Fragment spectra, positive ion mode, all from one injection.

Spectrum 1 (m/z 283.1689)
283.1699:100% <precursor>
85.0650:49% <C5H9O+ (loss of C14H14O)>
219.1384:16% <C14H19O2+ (loss of C5H4)>
159.0806:15% <C11H11O+ (loss of C8H12O)>
201.1275:12% <C14H17O+ (loss of C5H6O)>
265.1612:12%
81.0701:11% <C6H9+>
95.0856:11% <C7H11+ (loss of C12H12O2)>
145.0650:10% <C10H9O+ (loss of C9H14O)>
247.1312:10%
229.1228:9% <C15H17O2+ (loss of C4H6)>
107.0856:8% <C8H11+ (loss of C11H12O2)>
121.1012:8%
247.1694:7%
93.0700:7% <C7H9+ (loss of C12H14O2)>
123.0806:7% <C8H11O+ (loss of C11H12O)>
265.0504:7%
131.0856:7% <C10H11+ (loss of C9H12O2)>
145.1013:7%
109.1013:7% <C8H13+ (loss of C11H10O2)>
237.1670:7%
173.1328:6% <C13H17+ (loss of C6H6O2)>
133.1012:6%
119.0856:6% <C9H11+ (loss of C10H12O2)>
205.1225:6% <C13H17O2+ (loss of C6H6)>
67.0546:6% <C5H7+>
159.1169:6%
101.0234:6%
ID: Composition C19H23O2+; not identified further. Confidence 0.99. It comes off at 3.0 min.

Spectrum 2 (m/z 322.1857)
101.0598:100% <C5H9O2+>
69.0338:68% <C4H5O+>
115.0755:60% <C6H11O2+>
83.0493:60% <C5H7O+>
87.0442:36% <C4H7O2+>
119.0704:35% <C5H11O3+>
59.0496:29% <C3H7O+>
169.0862:17% <C9H13O3+ (loss of C5H15NO4)>
55.0547:15% <C4H7+>
201.1122:13% <C10H17O4+ (loss of C4H11NO3)>
219.1226:11% <C10H19O5+ (loss of C4H9NO2)>
187.0967:11% <C9H15O4+ (loss of C5H13NO3)>
304.2281:10%
133.0860:9%
155.0705:8% <C8H11O3+ (loss of C6H17NO4)>
105.0548:7% <C4H9O3+>
173.0813:7% <C8H13O4+ (loss of C6H15NO3)>
95.0856:5% <C7H11+>
81.0700:5% <C6H9+>
73.0651:5% <C4H9O+>
107.0855:5% <C8H11+>
304.1932:5%
109.1013:4% <C8H13+>
93.0700:4%
305.1745:4%
159.1172:4%
303.1963:4%
105.0701:3%
ID: Ion C14H28NO7+, likely [M+NH4]+ of C14H24O7; structure open. Class: Carboxylic acids and derivatives. Confidence 0.98. It comes off at 3.0 min.
Candidates for C14H24O7 [M+NH4]+, with the chance of each: COC(=O)CC(C)OC(=O)CC(C)OC(=O)CC(C)OC 0.14 | CCC(CC(=O)OC(C)CC(=O)OC)OC(=O)CC(C)O (in silico) 0.03 | other 0.83

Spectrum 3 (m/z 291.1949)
123.0442:100% <C7H7O2+ (loss of C11H20O)>
245.1540:87% <C16H21O2+ (loss of C2H6O)>
273.1486:42%
227.1434:37% <C16H19O+ (loss of C2H8O2)>
107.0856:35% <C8H11+ (loss of C10H16O3)>
273.1848:34% <C18H25O2+ (loss of H2O)>
95.0856:34% <C7H11+ (loss of C11H16O3)>
291.1949:31% <precursor>
217.1228:31% <C14H17O2+ (loss of C4H10O)>
81.0701:27% <C6H9+>
159.1171:24%
93.0700:22% <C7H9+ (loss of C11H18O3)>
145.1013:22%
133.1013:21%
185.1326:21% <C14H17+ (loss of C4H10O3)>
147.1170:20%
121.1013:20%
175.1120:19% <C12H15O+ (loss of C6H12O2)>
231.1380:19% <C15H19O2+ (loss of C3H8O)>
119.0857:19% <C9H11+ (loss of C9H16O3)>
245.1904:18% <C17H25O+ (loss of CH2O2)>
227.1790:18% <C17H23+ (loss of CH2O2 + H2O)>
105.0700:18% <C8H9+ (loss of C10H18O3)>
171.1169:17% <C13H15+ (loss of C5H12O3)>
213.1276:17% <C15H17O+ (loss of C3H10O2)>
131.0857:17% <C10H11+ (loss of C8H16O3)>
109.1014:16% <C8H13+ (loss of C10H14O3)>
255.1378:15%
ID: Composition C18H27O3+; not identified further. Confidence 1.00. It comes off at 3.0 min.

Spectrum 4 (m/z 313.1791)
267.1743:100% <C19H23O+ (loss of CH2O2)>
313.1801:52% <precursor>
211.1120:45% <C15H15O+ (loss of C5H10O2)>
180.1021:28%
95.0856:25% <C7H11+>
81.0701:20% <C6H9+>
225.1275:17% <C16H17O+ (loss of C4H8O2)>
107.0856:16% <C8H11+>
147.0806:15% <C10H11O+ (loss of C10H14O2)>
93.0700:15% <C7H9+>
121.1013:14%
173.0963:13% <C12H13O+ (loss of C8H12O2)>
109.1013:13% <C8H13+>
119.0856:13% <C9H11+ (loss of C11H14O3)>
145.0649:12% <C10H9O+ (loss of C10H16O2)>
69.0702:12% <C5H9+>
162.0911:11%
199.1118:11% <C14H15O+ (loss of C6H10O2)>
185.0962:11% <C13H13O+ (loss of C7H12O2)>
133.1013:11%
145.1014:9%
147.1170:9%
67.0546:9% <C5H7+>
187.1120:9% <C13H15O+ (loss of C7H10O2)>
268.1770:9%
105.0699:8% <C8H9+>
277.2161:8%
125.0962:8% <C8H13O+ (loss of C12H12O2)>
ID: Composition C20H25O3+; not identified further. Confidence 1.00. It comes off at 2.9 min.

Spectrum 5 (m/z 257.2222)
257.2224:100% <precursor>
86.0966:54% <C5H12N+ (loss of C9H17NO2)>
239.1183:17%
132.1020:15% <C6H14NO2+ (loss of C8H15N)>
211.2171:8% <C13H27N2+ (loss of CH2O2)>
126.1278:6% <C8H16N+ (loss of C6H13NO2)>
69.0702:5% <C5H9+ (loss of C9H20N2O2)>
109.1013:3% <C8H13+ (loss of C6H16N2O2)>
67.0546:3% <C5H7+ (loss of C9H22N2O2)>
97.0649:3% <C6H9O+ (loss of C8H20N2O)>
115.0755:2% <C6H11O2+ (loss of C8H18N2)>
81.0701:2%
229.1336:2%
95.0856:2%
240.1221:2%
ID: Ion C14H29N2O2+, likely [M+H]+ of C14H28N2O2; structure open. Class: Carboxylic acids and derivatives. Confidence 0.91. It comes off at 2.9 min.

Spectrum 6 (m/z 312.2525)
114.1279:100%
267.1742:76%
100.1122:57%
312.2530:51% <precursor>
254.2114:50% <C15H28NO2+ (loss of C3H6O)>
81.0701:45% <C6H9+>
95.0856:44% <C7H11+>
140.1434:38%
125.0963:36% <C8H13O+ (loss of C10H21NO2)>
99.0805:33% <C6H11O+>
107.0856:32% <C8H11+>
277.2159:29% <C18H29O2+ (loss of H2O + NH3)>
109.1013:28% <C8H13+>
189.1124:27%
133.1013:27%
93.0699:27% <C7H9+>
121.1012:26%
83.0857:26% <C6H11+>
97.1013:26% <C7H13+>
67.0546:26% <C5H7+>
213.0661:26%
211.1121:26%
71.0859:24% <C5H11+>
147.0806:22% <C10H11O+ (loss of C8H23NO2)>
135.1170:22%
119.0857:21% <C9H11+ (loss of C9H23NO3)>
294.2426:21% <C18H32NO2+ (loss of H2O)>
55.0548:20% <C4H7+>
ID: Composition C18H34NO3+; not identified further. Confidence 1.00. It comes off at 3.0 min.

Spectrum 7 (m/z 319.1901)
319.1907:100% <precursor>
301.1792:80% <C19H25O3+ (loss of H2O)>
95.0856:74% <C7H11+>
273.1849:59% <C18H25O2+ (loss of CH2O2)>
81.0701:58% <C6H9+>
107.0856:53% <C8H11+>
109.1013:52% <C8H13+>
255.1744:49% <C18H23O+ (loss of CH2O2 + H2O)>
119.0856:45% <C9H11+>
133.1012:45%
147.1170:42%
121.1013:42%
145.1013:40%
93.0700:40% <C7H9+>
283.1689:39% <C19H23O2+ (loss of 2 H2O)>
301.2161:38%
159.1169:37%
173.1328:34% <C13H17+ (loss of C6H10O4)>
105.0700:34% <C8H9+>
255.1382:33% <C17H19O2+ (loss of C2H8O2)>
85.0649:32% <C5H9O+>
273.2207:31%
171.1171:29% <C13H15+ (loss of C6H12O4)>
165.0911:29% <C10H13O2+ (loss of C9H14O2)>
157.1013:29% <C12H13+ (loss of C7H14O4)>
131.0856:29% <C10H11+ (loss of C9H16O4)>
135.0806:28% <C9H11O+ (loss of C10H16O3)>
135.1169:27%
ID: Composition C19H27O4+; not identified further. Confidence 1.00. It comes off at 3.0 min.

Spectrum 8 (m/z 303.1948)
303.1946:100% <precursor>
285.1839:48% <C19H25O2+ (loss of H2O)>
171.0806:42% <C12H11O+ (loss of C7H16O2)>
227.1434:33% <C16H19O+ (loss of C3H8O2)>
85.0650:30% <C5H9O+>
267.1744:20% <C19H23O+ (loss of 2 H2O)>
59.0496:20% <C3H7O+>
229.1228:16% <C15H17O2+ (loss of C4H10O)>
81.0701:16% <C6H9+>
137.0598:13% <C8H9O2+ (loss of C11H18O)>
95.0856:13% <C7H11+>
257.1895:13% <C18H25O+ (loss of CH2O2)>
107.0856:12% <C8H11+ (loss of C11H16O3)>
133.1013:12%
284.1703:11%
109.1013:11% <C8H13+ (loss of C11H14O3)>
121.1012:11%
119.0857:9% <C9H11+ (loss of C10H16O3)>
257.1532:9% <C17H21O2+ (loss of C2H6O)>
243.1745:9% <C17H23O+ (loss of C2H4O2)>
187.1118:9% <C13H15O+ (loss of C6H12O2)>
147.1170:9%
93.0700:9% <C7H9+>
131.0858:9% <C10H11+ (loss of C9H16O3)>
159.1170:9%
145.1014:8%
105.0699:8% <C8H9+ (loss of C11H18O3)>
285.1484:8%
ID: Composition C19H27O3+; not identified further. Confidence 1.00. It comes off at 3.0 min.

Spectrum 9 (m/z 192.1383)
105.0700:100% <C8H9+ (loss of C4H9NO)>
135.1170:47%
122.0966:46% <C8H12N+ (loss of C4H6O)>
192.1382:41% <precursor>
133.1013:27%
60.0813:20% <C3H10N+ (loss of C9H8O)>
147.1169:16%
107.0857:16% <C8H11+ (loss of C4H7NO)>
175.1484:16%
93.0700:14% <C7H9+ (loss of C5H9NO)>
119.0857:13% <C9H11+ (loss of C3H7NO)>
107.0492:13% <C7H7O+ (loss of C5H11N)>
91.0543:10% <C7H7+ (loss of C5H11NO)>
145.1014:8%
71.0495:7% <C4H7O+ (loss of C8H11N)>
131.0857:7% <C10H11+ (loss of C2H7NO)>
81.0701:7% <C6H9+ (loss of C6H9NO)>
137.0599:6%
95.0857:6% <C7H11+ (loss of C5H7NO)>
79.0545:6% <C6H7+ (loss of C6H11NO)>
173.0964:5%
121.1014:5%
135.0809:5% <C9H11O+ (loss of C3H7N)>
175.1126:5% <C12H15O+ (loss of NH3)>
163.1122:5% <C11H15O+ (loss of CH3N)>
133.0649:4% <C9H9O+ (loss of C3H9N)>
109.0647:4% <C7H9O+ (loss of C5H9N)>
59.0497:4%
ID: Ion C12H18NO+, likely [M+H]+ of C12H17NO; structure open. Confidence 0.93. It comes off at 2.9 min.

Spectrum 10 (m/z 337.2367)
291.2313:100% <C19H31O2+ (loss of CH2O2)>
95.0856:75% <C7H11+>
147.1169:66%
273.2210:62% <C19H29O+ (loss of CH2O2 + H2O)>
121.1012:61%
107.0856:56% <C8H11+>
255.2106:56% <C19H27+ (loss of CH6O4)>
109.1013:53% <C8H13+>
81.0701:51% <C6H9+>
149.1327:51% <C11H17+ (loss of C9H16O4)>
115.0755:49% <C6H11O2+>
135.1169:47%
95.0492:46% <C6H7O+>
319.2279:45% <C20H31O3+ (loss of H2O)>
306.2057:45%
301.2159:44% <C20H29O2+ (loss of 2 H2O)>
203.1796:37% <C15H23+ (loss of C5H10O4)>
123.1169:33% <C9H15+>
159.1170:32%
93.0700:31% <C7H9+>
163.1482:31% <C12H19+ (loss of C8H14O4)>
119.0857:31% <C9H11+>
133.1012:31%
143.1067:31% <C8H15O2+ (loss of C12H18O2)>
289.2157:30% <C19H29O2+ (loss of CH4O2)>
105.0700:28% <C8H9+>
145.1014:28%
337.2402:27% <precursor>
ID: Composition C20H33O4+; not identified further. Confidence 1.00. It comes off at 2.9 min.

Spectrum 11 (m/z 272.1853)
114.1279:100% <C7H16N+ (loss of C7H10O4)>
111.0442:90% <C6H7O2+ (loss of C8H19NO2)>
195.1382:66% <C12H19O2+ (loss of C2H7NO2)>
156.1386:52% <C9H18NO+ (loss of C5H8O3)>
153.0184:12%
135.1169:11%
100.0758:11% <C5H10NO+ (loss of C9H16O3)>
85.0286:11% <C4H5O2+ (loss of C10H21NO2)>
177.1277:10% <C12H17O+ (loss of C2H9NO3)>
210.1855:9% <C13H24NO+ (loss of CH2O3)>
60.0449:9% <C2H6NO+>
213.1479:9% <C12H21O3+ (loss of C2H5NO)>
211.0873:9%
147.0442:8% <C9H7O2+ (loss of C5H19NO2)>
254.1731:8%
95.0856:7% <C7H11+ (loss of C7H15NO4)>
253.0982:7%
81.0701:6% <C6H9+ (loss of C8H17NO4)>
159.1171:6%
133.1013:6%
93.0700:6% <C7H9+ (loss of C7H17NO4)>
99.0441:5% <C5H7O2+ (loss of C9H19NO2)>
83.0493:5% <C5H7O+ (loss of C9H19NO3)>
107.0856:5% <C8H11+ (loss of C6H15NO4)>
235.1691:4%
228.1964:4% <C13H26NO2+ (loss of CO2)>
121.1013:4%
109.1013:4%
ID: Composition C14H26NO4+; not identified further. Confidence 0.98. It comes off at 2.9 min.

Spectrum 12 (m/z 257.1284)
239.1181:100% <C15H15N2O+ (loss of H2O)>
197.1075:23% <C13H13N2+ (loss of C2H4O2)>
257.1291:17% <precursor>
142.0653:8% <C10H8N+ (loss of C5H9NO2)>
240.1215:4%
194.0966:4%
ID: Composition C15H17N2O2+; not identified further. Confidence 1.00. It comes off at 2.9 min.

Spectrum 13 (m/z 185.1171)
97.1012:100% <C7H13+ (loss of C3H4O3)>
55.0547:55% <C4H7+ (loss of C6H10O3)>
125.0962:47% <C8H13O+ (loss of C2H4O2)>
83.0857:43% <C6H11+ (loss of C4H6O3)>
107.0855:31% <C8H11+ (loss of C2H6O3)>
79.0544:20% <C6H7+ (loss of C4H10O3)>
81.0701:15% <C6H9+ (loss of C4H8O3)>
67.0546:14% <C5H7+ (loss of C5H10O3)>
69.0702:11% <C5H9+ (loss of C5H8O3)>
93.0699:10% <C7H9+ (loss of C3H8O3)>
135.0804:8% <C9H11O+ (loss of CH6O2)>
69.0338:8% <C4H5O+ (loss of C6H12O2)>
55.0183:5% <C3H3O+ (loss of C7H14O2)>
83.0493:4% <C5H7O+ (loss of C5H10O2)>
98.1045:3%
111.0804:3% <C7H11O+ (loss of C3H6O2)>
ID: Level 3: related to the [M+H-H2O]+ ion of Azelaic acid, O=C(O)CCCCCCCC(=O)O, with +CH2 (+14.0157 Da). That gives C10H17O3+. Likely change: one more CH2 (methylated form or homolog). The scaffold is a hypothesis. It comes off at 2.9 min.

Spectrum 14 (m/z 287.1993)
95.0856:100% <C7H11+ (loss of C12H16O2)>
287.2016:99% <precursor>
81.0701:91% <C6H9+>
269.1629:78%
109.1013:77% <C8H13+ (loss of C11H14O2)>
121.1013:68%
107.0856:66% <C8H11+ (loss of C11H16O2)>
147.1170:64%
133.1013:63%
187.1482:59% <C14H19+ (loss of C5H8O2)>
131.0856:56% <C10H11+ (loss of C9H16O2)>
93.0700:54% <C7H9+ (loss of C12H18O2)>
241.1950:52% <C18H25+ (loss of CH2O2)>
145.1012:50%
159.1169:49%
241.1583:48% <C17H21O+ (loss of C2H6O)>
119.0857:46% <C9H11+ (loss of C10H16O2)>
269.1910:42% <C19H25O+ (loss of H2O)>
67.0546:41% <C5H7+>
105.0700:41% <C8H9+ (loss of C11H18O2)>
135.1170:40%
185.1328:39% <C14H17+ (loss of C5H10O2)>
173.1325:38% <C13H17+ (loss of C6H10O2)>
171.1167:37% <C13H15+ (loss of C6H12O2)>
157.1013:36% <C12H13+ (loss of C7H14O2)>
69.0703:35% <C5H9+>
269.2269:35%
199.1483:34% <C15H19+ (loss of C4H8O2)>
ID: Composition C19H27O2+; not identified further. Confidence 1.00. It comes off at 3.0 min.

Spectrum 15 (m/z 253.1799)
253.1787:100% <precursor>
175.1120:84% <C12H15O+ (loss of C3H10O2)>
217.1589:69% <C15H21O+ (loss of 2 H2O)>
235.1694:51% <C15H23O2+ (loss of H2O)>
237.1488:46% <C14H21O3+ (loss of CH4)>
189.1641:45% <C14H21+ (loss of CH2O2 + H2O)>
119.0857:45% <C9H11+ (loss of C6H14O3)>
107.0856:37% <C8H11+ (loss of C7H14O3)>
133.1013:35%
99.0805:34% <C6H11O+ (loss of C9H14O2)>
95.0856:30% <C7H11+ (loss of C8H14O3)>
121.1013:28%
109.1013:28% <C8H13+ (loss of C7H12O3)>
147.1169:26%
81.0701:26% <C6H9+ (loss of C9H16O3)>
235.1335:25%
93.0700:25% <C7H9+ (loss of C8H16O3)>
219.1381:22% <C14H19O2+ (loss of CH6O)>
139.0756:22% <C8H11O2+ (loss of C7H14O)>
217.1242:21%
105.0700:21% <C8H9+ (loss of C7H16O3)>
189.1278:19% <C13H17O+ (loss of C2H8O2)>
191.1430:19% <C13H19O+ (loss of C2H6O2)>
137.0962:18% <C9H13O+ (loss of C6H12O2)>
157.1014:18% <C12H13+ (loss of C3H12O3)>
161.0962:18%
193.1223:17% <C12H17O2+ (loss of C3H8O)>
175.1481:17% <C13H19+ (loss of C2H6O3)>
ID: Ion C15H25O3+, likely [M+H]+ of C15H24O3; structure open. Confidence 0.85. It comes off at 2.9 min.

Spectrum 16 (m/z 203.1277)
125.0962:100% <C8H13O+ (loss of C2H6O3)>
97.1013:82% <C7H13+ (loss of C3H6O4)>
107.0856:29% <C8H11+ (loss of C2H8O4)>
203.1281:26% <precursor>
83.0857:24% <C6H11+ (loss of C4H8O4)>
55.0547:21% <C4H7+ (loss of C6H12O4)>
135.0805:20% <C9H11O+ (loss of CH8O3)>
153.0911:15% <C9H13O2+ (loss of CH6O2)>
67.0546:8% <C5H7+ (loss of C5H12O4)>
93.0700:8% <C7H9+ (loss of C3H10O4)>
79.0545:7% <C6H7+ (loss of C4H12O4)>
69.0338:7% <C4H5O+ (loss of C6H14O3)>
157.1225:7% <C9H17O2+ (loss of CH2O2)>
81.0700:7% <C6H9+ (loss of C4H10O4)>
69.0701:4% <C5H9+ (loss of C5H10O4)>
171.1018:4% <C9H15O3+ (loss of CH4O)>
126.0995:3%
ID: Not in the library, but it fragments like Azelaic acid (O=C(O)CCCCCCCC(=O)O) offset by +14.0157 = +CH2. Ion C10H19O4+, neutral C10H18O4. Reads as one more CH2 (methylated form or homolog). It comes off at 2.9 min.

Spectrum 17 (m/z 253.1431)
193.1225:100% <C12H17O2+ (loss of C2H4O2)>
133.1013:98%
217.1226:93% <C14H17O2+ (loss of 2 H2O)>
235.1330:60% <C14H19O3+ (loss of H2O)>
147.1169:27%
253.1421:24% <precursor>
189.1276:21% <C13H17O+ (loss of CH2O2 + H2O)>
191.1068:17% <C12H15O2+ (loss of C2H6O2)>
207.1380:17% <C13H19O2+ (loss of CH2O2)>
175.1120:14% <C12H15O+ (loss of C2H6O3)>
119.0856:14% <C9H11+ (loss of C5H10O4)>
107.0856:12% <C8H11+ (loss of C6H10O4)>
105.0699:12% <C8H9+ (loss of C6H12O4)>
93.0699:11% <C7H9+ (loss of C7H12O4)>
235.1680:10%
109.1012:10% <C8H13+ (loss of C6H8O4)>
81.0700:9% <C6H9+ (loss of C8H12O4)>
195.1381:8% <C12H19O2+ (loss of C2H2O2)>
161.1327:8% <C12H17+ (loss of C2H4O4)>
121.1013:8%
95.0855:8% <C7H11+ (loss of C7H10O4)>
194.1257:7%
218.1260:6%
217.1578:6%
161.0962:6% <C11H13O+ (loss of C3H8O3)>
145.1011:6%
171.1169:6% <C13H15+ (loss of CH6O4)>
139.0755:6% <C8H11O2+ (loss of C6H10O2)>
ID: Ion C14H21O4+, likely [M+H]+ of C14H20O4; structure open. Confidence 0.88. It comes off at 2.9 min.

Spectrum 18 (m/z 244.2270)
244.2272:100% <precursor>
191.1795:43% <C14H23+ (loss of 2 H2O + NH3)>
209.1902:32% <C14H25O+ (loss of H2O + NH3)>
135.1169:23%
69.0702:23% <C5H9+ (loss of C9H21NO2)>
121.1013:17%
57.0704:16% <C4H9+ (loss of C10H21NO2)>
83.0857:16% <C6H11+ (loss of C8H19NO2)>
95.0856:15% <C7H11+ (loss of C7H19NO2)>
97.1013:14% <C7H13+ (loss of C7H17NO2)>
109.1013:13% <C8H13+ (loss of C6H17NO2)>
71.0858:12% <C5H11+ (loss of C9H19NO2)>
81.0701:12% <C6H9+ (loss of C8H21NO2)>
139.1118:10%
149.1326:10% <C11H17+ (loss of C3H13NO2)>
125.0962:10% <C8H13O+ (loss of C6H17NO)>
107.0856:9% <C8H11+ (loss of C6H19NO2)>
97.0649:9% <C6H9O+ (loss of C8H21NO)>
227.2008:8% <C14H27O2+ (loss of NH3)>
153.1275:8%
85.1013:8% <C6H13+ (loss of C8H17NO2)>
111.1169:8% <C8H15+ (loss of C6H15NO2)>
111.0805:7% <C7H11O+ (loss of C7H19NO)>
93.0699:7% <C7H9+ (loss of C7H21NO2)>
55.0547:6% <C4H7+ (loss of C10H23NO2)>
67.0546:5% <C5H7+ (loss of C9H23NO2)>
123.1168:4% <C9H15+ (loss of C5H15NO2)>
115.0755:4% <C6H11O2+ (loss of C8H19N)>
ID: Composition C14H30NO2+; not identified further. Class: Fatty Acyls. Confidence 1.00. It comes off at 3.0 min.

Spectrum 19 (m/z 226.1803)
226.1805:100% <precursor>
180.1749:75% <C12H22N+ (loss of CH2O2)>
163.1483:41% <C12H19+ (loss of CH5NO2)>
81.0701:40% <C6H9+ (loss of C7H15NO2)>
83.0857:37% <C6H11+ (loss of C7H13NO2)>
95.0856:34% <C7H11+ (loss of C6H13NO2)>
107.0857:28% <C8H11+ (loss of C5H13NO2)>
121.1013:27%
97.1013:26% <C7H13+ (loss of C6H11NO2)>
93.0700:21% <C7H9+ (loss of C6H15NO2)>
69.0702:19% <C5H9+ (loss of C8H15NO2)>
97.0649:16% <C6H9O+ (loss of C7H15NO)>
67.0546:16% <C5H7+ (loss of C8H17NO2)>
55.0548:14% <C4H7+ (loss of C9H17NO2)>
109.1013:13% <C8H13+ (loss of C5H11NO2)>
181.1589:12% <C12H21O+ (loss of CH3NO)>
198.1857:11%
57.0704:11% <C4H9+ (loss of C9H15NO2)>
71.0495:11% <C4H7O+ (loss of C9H17NO)>
173.1326:10%
111.0806:10% <C7H11O+ (loss of C6H13NO)>
124.1122:10% <C8H14N+ (loss of C5H10O2)>
79.0546:9% <C6H7+ (loss of C7H17NO2)>
208.1697:9%
131.0857:8%
135.1171:8%
149.1325:8%
71.0859:8% <C5H11+ (loss of C8H13NO2)>
ID: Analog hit: FA 13:1;O2 | [M+H-H2O]+ | delta -0.9840 | +HN -O. Ion formula C13H24NO2+. Most simply O replaced by NH (such as acid to amide), position undetermined. The scaffold is a hypothesis. It comes off at 3.0 min.

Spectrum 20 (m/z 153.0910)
107.0856:100% <C8H11+ (loss of CH2O2)>
125.0962:92% <C8H13O+ (loss of CO)>
79.0545:73% <C6H7+ (loss of C3H6O2)>
111.0442:54% <C6H7O2+ (loss of C3H6)>
153.0912:51% <precursor>
93.0700:49% <C7H9+ (loss of C2H4O2)>
111.0806:44% <C7H11O+ (loss of C2H2O)>
135.0805:44% <C9H11O+ (loss of H2O)>
125.0599:28% <C7H9O2+ (loss of C2H4)>
81.0701:24% <C6H9+ (loss of C3H4O2)>
135.1169:19%
67.0546:19% <C5H7+ (loss of C4H6O2)>
55.0548:18% <C4H7+ (loss of C5H6O2)>
95.0856:17% <C7H11+ (loss of C2H2O2)>
109.0650:14% <C7H9O+ (loss of C2H4O)>
95.0493:13% <C6H7O+ (loss of C3H6O)>
55.0184:12% <C3H3O+ (loss of C6H10O)>
69.0703:12% <C5H9+ (loss of C4H4O2)>
91.0543:11% <C7H7+ (loss of C2H6O2)>
109.1013:11% <C8H13+ (loss of CO2)>
97.1013:11% <C7H13+ (loss of C2O2)>
117.0701:10% <C9H9+ (loss of 2 H2O)>
65.0390:10% <C5H5+ (loss of C4H8O2)>
83.0494:9% <C5H7O+ (loss of C4H6O)>
97.0649:9% <C6H9O+ (loss of C3H4O)>
93.0335:7% <C6H5O+ (loss of C3H8O)>
71.9405:6%
112.9666:5%
ID: Composition C9H13O2+; not identified further. May be an in-source fragment. Confidence 1.00. It comes off at 2.9 min.

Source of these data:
Source given for the study: environmental samples
MS platform: Q Exactive
Preparation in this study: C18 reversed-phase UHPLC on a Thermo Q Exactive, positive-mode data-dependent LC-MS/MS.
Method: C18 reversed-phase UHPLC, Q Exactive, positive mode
Title: EMP 500 Metabolomics
Repository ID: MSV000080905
